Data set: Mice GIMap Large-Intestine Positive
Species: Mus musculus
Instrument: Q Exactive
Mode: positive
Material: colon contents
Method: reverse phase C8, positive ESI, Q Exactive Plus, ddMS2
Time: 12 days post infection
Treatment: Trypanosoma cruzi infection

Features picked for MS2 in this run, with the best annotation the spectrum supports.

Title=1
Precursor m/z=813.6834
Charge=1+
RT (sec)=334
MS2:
60.081 (57) [C3H10N+]
71.073 (33)
86.096 (300) [C5H12N+]
98.984 (34)
104.107 (24)
125.000 (213) [C2H6O4P+]
184.073 (999) [C5H15NO4P+]
185.077 (41)
Call: [M+H]+ of SM 42:2;O2, C47H93N2O6P (rule-based lipid annotation).

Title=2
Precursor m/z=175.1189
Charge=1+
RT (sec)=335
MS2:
60.056 (451)
70.065 (999) [C4H8N+]
72.081 (67) [C4H10N+]
112.087 (37) [C5H10N3+ (loss of CH5NO2)]
116.071 (386) [C5H10NO2+ (*CCCC(N)C(=O)O)]
130.098 (153) [C5H12N3O+ (loss of CH3NO)]
134.071 (62)
135.079 (52)
158.093 (107) [C6H12N3O2+ (loss of NH3)]
175.120 (499) [precursor]
Call: Arginine, C6H14N4O2, [M+H]+, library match (level 2). SMILES N=C(N)NCCCC(N)C(=O)O. (Carboxylic acids and derivatives)

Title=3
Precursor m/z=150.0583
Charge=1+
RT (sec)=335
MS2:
56.050 (999) [C3H6N+ (loss of C2H6O2S)]
61.011 (469) [C2H5S+ (loss of C3H7NO2)]
102.055 (225) [C4H8NO2+ (loss of CH4S)]
104.053 (718) [C4H10NS+ (loss of CH2O2)]
105.070 (155)
109.076 (295)
110.084 (213)
122.097 (456)
133.032 (504) [C5H9O2S+ (loss of NH3)]
150.056 (257)
Call: [M+H]+ of C5H11NO2S. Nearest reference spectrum Methionine, CSCCC(N)C(=O)O; the fit is partial, so an isomer is as likely.

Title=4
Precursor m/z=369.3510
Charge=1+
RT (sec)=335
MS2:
67.054 (224) [C5H7+]
81.070 (372) [C6H9+]
95.086 (368) [C7H11+]
105.070 (213) [C8H9+]
109.101 (328) [C8H13+]
119.086 (198) [C9H11+]
135.117 (266) [C10H15+]
147.117 (405) [C11H15+]
161.132 (326) [C12H17+]
369.351 (999) [precursor]
Call: The ion is C27H45+. Class: Steroids and steroid derivatives. (p = 1.00)

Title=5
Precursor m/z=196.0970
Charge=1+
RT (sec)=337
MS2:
80.050 (82) [C5H6N+]
105.070 (69) [C8H9+ (loss of C2H5NO3)]
108.044 (243) [C6H6NO+ (loss of C4H8O2)]
111.044 (29)
113.964 (64)
117.057 (62)
150.091 (60) [C9H12NO+ (loss of CH2O2)]
168.102 (999) [C9H14NO2+ (loss of CO)]
191.118 (21)
196.097 (957) [precursor]
Call: Likely formula C10H13NO3 ([M+H]+, ion C10H14NO3+). Class: Pyridines and derivatives. (p = 0.91)

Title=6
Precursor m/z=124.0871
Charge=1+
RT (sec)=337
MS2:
54.034 (12) [C3H4N+ (loss of C3H6N2)]
56.050 (11) [C3H6N+ (loss of C3H4N2)]
78.034 (12) [C5H4N+ (loss of CH6N2)]
80.050 (61) [C5H6N+ (loss of CH4N2)]
81.045 (30) [C4H5N2+ (loss of C2H5N)]
83.060 (110) [C4H7N2+ (loss of C2H3N)]
96.044 (74)
97.076 (13) [C5H9N2+ (loss of HCN)]
107.060 (40) [C6H7N2+ (loss of NH3)]
124.087 (999) [precursor]
Call: The ion is C6H10N3+. Possibly formed in the source. (p = 1.00)

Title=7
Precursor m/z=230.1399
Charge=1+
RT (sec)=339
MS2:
66.034 (19) [C4H4N+]
82.065 (45) [C5H8N+]
86.096 (21) [C5H12N+]
107.060 (84) [C6H7N2+]
124.087 (196) [C6H10N3+]
148.087 (113) [C8H10N3+ (loss of C4H6N2)]
149.082 (42) [C7H9N4+ (loss of C5H7N)]
189.114 (37) [C10H13N4+ (loss of C2H3N)]
202.063 (85)
230.140 (999) [precursor]
Call: The ion is C12H16N5+. Class: Diazines. (p = 0.91)

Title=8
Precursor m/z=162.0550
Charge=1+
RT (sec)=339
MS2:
74.060 (16)
84.045 (102)
106.065 (44) [C7H8N+ (loss of C2O2)]
107.049 (17) [C7H7O+ (loss of C2HNO)]
116.050 (135) [C8H6N+ (loss of CH2O2)]
116.071 (50)
130.050 (18)
134.060 (176) [C8H8NO+ (loss of CO)]
144.045 (124) [C9H6NO+ (loss of H2O)]
162.055 (999) [precursor]
Call: Likely formula C9H7NO2 ([M+H]+, ion C9H8NO2+). (p = 0.87).
Chance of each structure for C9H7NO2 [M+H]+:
  2,8-Quinolinediol, O=c1ccc2cccc(O)c2[nH]1, p=7%
  Quinoline-4,8-diol, Oc1ccnc2c(O)cccc12, p=7%
  3-hydroxy-1H-quinolin-2-one, O=c1[nH]c2ccccc2cc1O, p=4%
  4,6-Dihydroxyquinoline, O=c1cc[nH]c2ccc(O)cc12, p=4%
  1,5-isoquinolinediol, O=c1[nH]ccc2c(O)cccc12, p=3%
  none of these, p=75%

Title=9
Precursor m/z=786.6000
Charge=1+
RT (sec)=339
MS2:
60.081 (61) [C3H10N+]
71.073 (38)
86.096 (313) [C5H12N+]
98.984 (36)
104.107 (20)
125.000 (215) [C2H6O4P+]
184.073 (999) [C5H15NO4P+]
Call: phosphatidylcholine; PC 36:2; C44H84NO8P; [M+H]+. Sum composition; the individual chains are not resolved.

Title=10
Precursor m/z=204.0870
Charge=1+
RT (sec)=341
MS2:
60.045 (441) [C2H6NO+]
84.045 (798) [C4H6NO+]
96.045 (273) [C5H6NO+]
98.060 (234) [C5H8NO+]
126.055 (971) [C6H8NO2+ (loss of C2H6O3)]
138.055 (999) [C7H8NO2+ (loss of CH6O3)]
144.066 (527) [C6H10NO3+ (loss of C2H4O2)]
168.065 (166) [C8H10NO3+ (loss of 2 H2O)]
186.077 (150) [C8H12NO4+ (loss of H2O)]
204.087 (180) [precursor]
Call: The ion is C8H14NO5+. Class: Organooxygen compounds. (p = 1.00)

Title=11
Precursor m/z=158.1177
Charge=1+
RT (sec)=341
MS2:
56.050 (344) [C3H6N+]
69.070 (179) [C5H9+ (loss of C3H7NO2)]
70.065 (132) [C4H8N+ (loss of C4H8O2)]
84.081 (58) [C5H10N+ (loss of C3H6O2)]
86.097 (410) [C5H12N+ (loss of C3H4O2)]
102.055 (226) [C4H8NO2+ (loss of C4H8)]
112.076 (105) [C6H10NO+ (loss of C2H6O)]
112.112 (999) [C7H14N+ (loss of CH2O2)]
130.123 (64) [C7H16NO+ (loss of CO)]
158.118 (256) [precursor]
Call: Likely formula C8H15NO2 ([M+H]+, ion C8H16NO2+). Class: Carboxylic acids and derivatives. (p = 0.88).
Chance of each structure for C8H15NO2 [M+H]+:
  2-(ethenylamino)-4-methylpentanoic acid, C=CNC(CC(C)C)C(=O)O, p=13%
  2-methyl-4-(2-methylpropyl)-1,3-oxazolidin-5-one, CC(C)CC1NC(C)OC1=O, p=4%
  none of these, p=83%

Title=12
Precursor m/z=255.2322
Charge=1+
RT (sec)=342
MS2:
55.055 (758) [C4H7+]
57.070 (902) [C4H9+]
67.054 (490) [C5H7+]
69.070 (999) [C5H9+]
81.070 (750) [C6H9+]
83.086 (562) [C6H11+]
93.070 (471) [C7H9+]
95.086 (572) [C7H11+]
107.086 (431) [C8H11+]
130.159 (556)
Call: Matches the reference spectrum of FA 16:1: C16H30O2, ion [M+H]+.

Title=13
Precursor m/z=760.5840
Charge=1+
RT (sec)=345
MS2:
60.081 (59) [C3H10N+]
71.073 (32)
86.097 (283) [C5H12N+]
98.984 (31)
125.000 (194) [C2H6O4P+]
184.074 (999) [C5H15NO4P+]
Call: Fragments are those of a phosphatidylcholine. Mass fits PC 34:1, C42H82NO8P, as [M+H]+.

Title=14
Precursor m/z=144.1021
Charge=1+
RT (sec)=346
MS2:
61.928 (277)
70.065 (172) [C4H8N+ (loss of C3H6O2)]
72.081 (162) [C4H10N+ (loss of C3H4O2)]
84.044 (170) [C4H6NO+ (loss of C3H8O)]
98.060 (628) [C5H8NO+ (loss of C2H6O)]
98.097 (999) [C6H12N+ (loss of CH2O2)]
102.893 (116)
102.954 (146)
120.965 (618)
144.102 (202) [precursor]
Call: The ion is C7H14NO2+. (p = 1.00)

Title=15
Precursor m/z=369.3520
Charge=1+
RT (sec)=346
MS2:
67.054 (209) [C5H7+]
81.070 (469) [C6H9+]
93.070 (209) [C7H9+]
95.086 (456) [C7H11+]
105.070 (213) [C8H9+]
109.101 (378) [C8H13+]
135.117 (286) [C10H15+]
147.117 (494) [C11H15+]
161.133 (368) [C12H17+]
369.352 (999) [precursor]
Call: The ion is C27H45+. Class: Steroids and steroid derivatives. (p = 1.00)

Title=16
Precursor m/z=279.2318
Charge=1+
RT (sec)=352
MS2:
67.054 (895) [C5H7+]
79.054 (159) [C6H7+]
81.070 (999) [C6H9+]
93.070 (174) [C7H9+]
95.086 (818) [C7H11+]
109.101 (342) [C8H13+]
123.117 (184) [C9H15+]
149.023 (752)
219.057 (183)
279.232 (557) [precursor]
Call: Formula only (level 4): ion C18H31O2+; adduct uncertain.

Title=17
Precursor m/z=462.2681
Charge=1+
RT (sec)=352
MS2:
81.070 (161) [C6H9+]
105.070 (191) [C8H9+]
126.022 (884) [C2H8NO3S+]
157.101 (158) [C12H13+]
159.117 (181) [C12H15+]
199.148 (162) [C15H19+]
209.133 (231) [C16H17+]
319.242 (274) [C24H31+]
337.253 (630) [C24H33O+]
462.268 (999) [precursor]
Call: Level 3: related to the [M+H-2H2O]+ ion of Taurocholic acid, CC(CCC(=O)NCCS(=O)(=O)O)C1CCC2C3C(O)CC4CC(O)CCC4(C)C3CC(O)C12C, with -H2O (-18.0106 Da). Ion formula C26H40NO4S+. The link is tentative.

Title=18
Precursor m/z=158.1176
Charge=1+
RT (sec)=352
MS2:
56.050 (317) [C3H6N+]
69.070 (169) [C5H9+ (loss of C3H7NO2)]
70.065 (157) [C4H8N+ (loss of C4H8O2)]
84.081 (95) [C5H10N+ (loss of C3H6O2)]
86.096 (401) [C5H12N+ (loss of C3H4O2)]
102.055 (227) [C4H8NO2+ (loss of C4H8)]
112.076 (179) [C6H10NO+ (loss of C2H6O)]
112.112 (999) [C7H14N+ (loss of CH2O2)]
130.123 (76) [C7H16NO+ (loss of CO)]
158.118 (312) [precursor]
Call: Likely formula C8H15NO2 ([M+H]+, ion C8H16NO2+). (p = 0.87).
Chance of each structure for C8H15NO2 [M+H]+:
  2-(ethenylamino)-4-methylpentanoic acid, C=CNC(CC(C)C)C(=O)O, p=13%
  2-methyl-4-(2-methylpropyl)-1,3-oxazolidin-5-one, CC(C)CC1NC(C)OC1=O, p=4%
  none of these, p=83%

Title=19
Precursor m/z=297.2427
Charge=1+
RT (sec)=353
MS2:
57.070 (521) [C4H9+]
67.054 (654) [C5H7+]
69.070 (515) [C5H9+]
71.086 (709) [C5H11+]
81.070 (959) [C6H9+]
93.070 (445) [C7H9+]
95.086 (782) [C7H11+]
109.101 (486) [C8H13+]
256.263 (554)
279.232 (999) [C18H31O2+ (loss of H2O)]
Call: The ion is C18H33O3+. (p = 1.00)

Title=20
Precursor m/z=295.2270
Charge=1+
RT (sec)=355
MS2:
55.055 (337) [C4H7+]
67.054 (509) [C5H7+]
69.070 (325) [C5H9+]
71.086 (316) [C5H11+]
81.070 (538) [C6H9+]
93.070 (392) [C7H9+]
95.086 (443) [C7H11+]
107.086 (287) [C8H11+]
277.216 (999) [C18H29O2+ (loss of H2O)]
295.228 (295) [precursor]
Call: The ion is C18H31O3+. (p = 1.00)

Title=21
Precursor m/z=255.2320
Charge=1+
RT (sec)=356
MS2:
55.055 (615) [C4H7+]
57.070 (999) [C4H9+]
67.054 (515) [C5H7+]
69.070 (726) [C5H9+]
81.070 (777) [C6H9+]
83.086 (664) [C6H11+]
95.086 (618) [C7H11+]
109.101 (456) [C8H13+]
130.159 (573)
219.211 (476)
Call: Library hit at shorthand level: FA 16:1 | C16H30O2 | [M+H]+.

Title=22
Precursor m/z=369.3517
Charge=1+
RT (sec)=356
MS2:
67.054 (202) [C5H7+]
81.070 (432) [C6H9+]
93.070 (211) [C7H9+]
95.086 (444) [C7H11+]
105.070 (214) [C8H9+]
109.101 (359) [C8H13+]
135.117 (258) [C10H15+]
147.117 (451) [C11H15+]
161.133 (350) [C12H17+]
369.352 (999) [precursor]
Call: The ion is C27H45+. Class: Steroids and steroid derivatives. (p = 1.00)

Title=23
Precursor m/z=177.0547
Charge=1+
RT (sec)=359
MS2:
56.965 (169)
89.039 (323) [C7H5+ (loss of C3H4O3)]
94.900 (139)
117.034 (594) [C8H5O+ (loss of C2H4O2)]
135.926 (258)
145.029 (999) [C9H5O2+ (loss of CH4O)]
149.012 (145)
149.060 (223) [C9H9O2+ (loss of CO)]
153.937 (176)
177.053 (473) [precursor]
Call: Likely formula C10H8O3 ([M+H]+, ion C10H9O3+). (p = 0.90)

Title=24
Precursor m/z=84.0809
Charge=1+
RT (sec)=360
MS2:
55.055 (20) [C4H7+ (loss of CH3N)]
56.050 (362) [C3H6N+ (loss of C2H4)]
67.054 (22) [C5H7+ (loss of NH3)]
69.057 (9)
84.081 (999) [precursor]
Call: The ion is C5H10N+. (p = 1.00)

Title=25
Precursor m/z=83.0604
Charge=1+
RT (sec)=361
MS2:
54.034 (8) [C3H4N+ (loss of CH3N)]
55.055 (85)
56.050 (120) [C3H6N+ (loss of HCN)]
83.060 (999) [precursor]
Call: Likely formula C4H6N2 ([M+H]+, ion C4H7N2+). (p = 0.91).
Chance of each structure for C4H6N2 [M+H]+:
  Fomepizole, Cc1cn[nH]c1, p=18%
  4-methylimidazole, Cc1cnc[nH]1, p=4%
  none of these, p=78%

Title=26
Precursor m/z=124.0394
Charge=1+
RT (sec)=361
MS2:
68.050 (5) [C4H6N+ (loss of C2O2)]
78.034 (14) [C5H4N+ (loss of CH2O2)]
80.050 (105) [C5H6N+ (loss of CO2)]
81.053 (21)
82.928 (7)
83.060 (9)
96.045 (112) [C5H6NO+ (loss of CO)]
96.081 (6)
112.039 (9)
124.039 (999) [precursor]
Call: The ion is C6H6NO2+. Class: Pyridines and derivatives. (p = 1.00)

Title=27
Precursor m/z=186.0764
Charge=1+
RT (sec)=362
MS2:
84.045 (712) [C4H6NO+]
84.960 (206)
98.060 (260) [C5H8NO+ (loss of C3H4O3)]
114.055 (210) [C5H8NO2+ (loss of C3H4O2)]
126.055 (999) [C6H8NO2+ (loss of C2H4O2)]
138.055 (290) [C7H8NO2+ (loss of CH4O2)]
140.071 (368) [C7H10NO2+ (loss of CH2O2)]
140.144 (422)
144.066 (393) [C6H10NO3+ (loss of C2H2O)]
186.076 (315) [precursor]
Call: The ion is C8H12NO4+. (p = 1.00).
Chance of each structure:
  CC(=O)NC1C2OCC(O2)C(O)C1O as [M+H-H2O]+, p=8%
  N-Acetyl-D-Mannosamine, CC(=O)NC(C=O)C(O)C(O)C(O)CO as [M+H-2H2O]+, p=3%
  none of these, p=89%

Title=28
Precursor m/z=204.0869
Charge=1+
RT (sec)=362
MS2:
60.045 (641) [C2H6NO+]
69.034 (320) [C4H5O+]
84.045 (735) [C4H6NO+]
96.045 (289) [C5H6NO+]
98.060 (247) [C5H8NO+]
126.055 (921) [C6H8NO2+ (loss of C2H6O3)]
138.055 (999) [C7H8NO2+ (loss of CH6O3)]
144.066 (525) [C6H10NO3+ (loss of C2H4O2)]
186.077 (176) [C8H12NO4+ (loss of H2O)]
204.086 (170) [precursor]
Call: The ion is C8H14NO5+. Class: Organooxygen compounds. (p = 1.00)

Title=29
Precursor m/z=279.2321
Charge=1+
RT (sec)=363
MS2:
67.054 (847) [C5H7+]
79.054 (168) [C6H7+]
81.070 (999) [C6H9+]
93.070 (218) [C7H9+]
95.086 (779) [C7H11+]
109.101 (344) [C8H13+]
123.117 (186) [C9H15+]
149.024 (862)
219.057 (262)
279.232 (514) [precursor]
Call: Formula only (level 4): ion C18H31O2+; adduct uncertain.

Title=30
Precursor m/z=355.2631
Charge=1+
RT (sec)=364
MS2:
81.070 (180) [C6H9+]
93.070 (105) [C7H9+]
95.086 (165) [C7H11+]
105.070 (144) [C8H9+]
107.086 (126) [C8H11+]
119.086 (143) [C9H11+]
133.101 (105) [C10H13+]
145.101 (130) [C11H13+]
159.117 (132) [C12H15+]
355.263 (999) [precursor]
Call: The ion is C24H35O2+. Class: Steroids and steroid derivatives. (p = 1.00)
